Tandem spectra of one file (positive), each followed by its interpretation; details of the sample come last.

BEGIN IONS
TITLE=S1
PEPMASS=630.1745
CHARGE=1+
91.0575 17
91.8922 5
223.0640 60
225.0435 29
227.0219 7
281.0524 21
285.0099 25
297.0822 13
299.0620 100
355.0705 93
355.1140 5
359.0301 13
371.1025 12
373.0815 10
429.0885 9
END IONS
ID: No annotation. Elutes at 654 s.

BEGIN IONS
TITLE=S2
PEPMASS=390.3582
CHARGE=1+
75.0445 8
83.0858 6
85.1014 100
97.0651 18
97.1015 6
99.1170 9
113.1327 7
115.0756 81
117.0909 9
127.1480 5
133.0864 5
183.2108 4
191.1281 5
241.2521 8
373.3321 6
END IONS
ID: Likely formula C22H44O4 ([M+NH4]+, ion C22H48NO4+). Elutes at 702 s.
Peak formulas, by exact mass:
- 373.3321 C22H45O4+ loss of NH3
- 241.2521 C16H33O+
- 191.1281 C9H19O4+
- 183.2108 C13H27+
- 127.1480 C9H19+
- 117.0909 C6H13O2+
- 115.0756 C6H11O2+
- 113.1327 C8H17+
- 99.1170 C7H15+
- 97.1015 C7H13+
- 97.0651 C6H9O+
- 85.1014 C6H13+
- 83.0858 C6H11+
- 75.0445 C3H7O2+

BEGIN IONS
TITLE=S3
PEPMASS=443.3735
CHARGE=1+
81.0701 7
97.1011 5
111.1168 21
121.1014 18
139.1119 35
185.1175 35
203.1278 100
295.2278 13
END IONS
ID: Likely formula C26H50O5 ([M+H]+, ion C26H51O5+). Class: Fatty Acyls. Elutes at 684 s.
Peak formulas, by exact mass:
- 203.1278 C10H19O4+
- 185.1175 C10H17O3+
- 139.1119 C9H15O+
- 121.1014 C9H13+
- 111.1168 C8H15+
- 97.1011 C7H13+
- 81.0701 C6H9+

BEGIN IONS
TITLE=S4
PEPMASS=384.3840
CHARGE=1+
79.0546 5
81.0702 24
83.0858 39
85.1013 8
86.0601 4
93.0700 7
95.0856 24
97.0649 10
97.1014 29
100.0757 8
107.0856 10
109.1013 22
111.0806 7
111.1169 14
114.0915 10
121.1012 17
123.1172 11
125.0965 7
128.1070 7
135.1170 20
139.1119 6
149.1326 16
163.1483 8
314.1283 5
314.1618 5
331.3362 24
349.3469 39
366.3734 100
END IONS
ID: Ion formula C24H50NO2+; adduct and structure open. Class: Fatty Acyls. Elutes at 693 s.
Peak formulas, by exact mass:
- 366.3734 C24H48NO+ loss of H2O
- 349.3469 C24H45O+ loss of H2O + NH3
- 331.3362 C24H43+ loss of 2 H2O + NH3
- 163.1483 C12H19+
- 149.1326 C11H17+
- 139.1119 C9H15O+
- 135.1170 C10H15+
- 128.1070 C7H14NO+
- 125.0965 C8H13O+
- 123.1172 C9H15+
- 121.1012 C9H13+
- 114.0915 C6H12NO+
- 111.1169 C8H15+
- 111.0806 C7H11O+
- 109.1013 C8H13+
- 107.0856 C8H11+
- 100.0757 C5H10NO+
- 97.1014 C7H13+
- 97.0649 C6H9O+
- 95.0856 C7H11+
- 93.0700 C7H9+
- 86.0601 C4H8NO+
- 85.1013 C6H13+
- 83.0858 C6H11+
- 81.0702 C6H9+
- 79.0546 C6H7+

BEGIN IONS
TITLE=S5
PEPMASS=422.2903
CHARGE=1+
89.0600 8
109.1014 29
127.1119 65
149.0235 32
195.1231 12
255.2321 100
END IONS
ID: Ion formula C24H40NO5+; adduct and structure open. Elutes at 655 s.
Peak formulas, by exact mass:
- 255.2321 C16H31O2+
- 195.1231 C8H19O5+
- 149.0235 C8H5O3+
- 127.1119 C8H15O+
- 109.1014 C8H13+

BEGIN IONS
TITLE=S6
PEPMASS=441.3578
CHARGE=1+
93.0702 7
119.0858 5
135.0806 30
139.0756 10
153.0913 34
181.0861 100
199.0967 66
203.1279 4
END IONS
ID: Likely formula C26H48O5 ([M+H]+, ion C26H49O5+). Elutes at 693 s.
Peak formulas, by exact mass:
- 203.1279 C10H19O4+
- 199.0967 C10H15O4+
- 181.0861 C10H13O3+
- 153.0913 C9H13O2+
- 139.0756 C8H11O2+
- 135.0806 C9H11O+
- 119.0858 C9H11+
- 93.0702 C7H9+

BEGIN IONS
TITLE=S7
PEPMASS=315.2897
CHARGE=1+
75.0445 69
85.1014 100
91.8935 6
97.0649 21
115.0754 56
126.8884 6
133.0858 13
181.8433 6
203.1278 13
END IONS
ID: Likely formula C19H38O3 ([M+H]+, ion C19H39O3+). Elutes at 689 s.
Structure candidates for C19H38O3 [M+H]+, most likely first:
- 2,2-dimethyl-4-(tridecoxymethyl)-1,3-dioxolane, CCCCCCCCCCCCCOCC1COC(C)(C)O1 (12%)
- C=CCOCC(O)COCCCCCCCCCCCCC (in silico) (7%)
- something else (81%)
Peak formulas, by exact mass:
- 115.0754 C6H11O2+
- 97.0649 C6H9O+
- 85.1014 C6H13+
- 75.0445 C3H7O2+

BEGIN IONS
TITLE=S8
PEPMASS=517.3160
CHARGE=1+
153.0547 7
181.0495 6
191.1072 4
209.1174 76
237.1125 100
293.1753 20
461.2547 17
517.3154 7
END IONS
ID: Ion formula C30H45O7+; adduct and structure open. Elutes at 659 s.
Peak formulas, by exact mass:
- 517.3154 C30H45O7+ precursor
- 461.2547 C26H37O7+ loss of C4H8
- 293.1753 C17H25O4+
- 237.1125 C13H17O4+
- 209.1174 C12H17O3+
- 191.1072 C12H15O2+
- 181.0495 C9H9O4+
- 153.0547 C8H9O3+

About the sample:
Source given for the study: Ocean Environmental Samples
Mass spectrometer: Q Exactive
Method: Q Exactive LC-MS
Project: 220420 PlumesBlooms EnvMetabOrbi
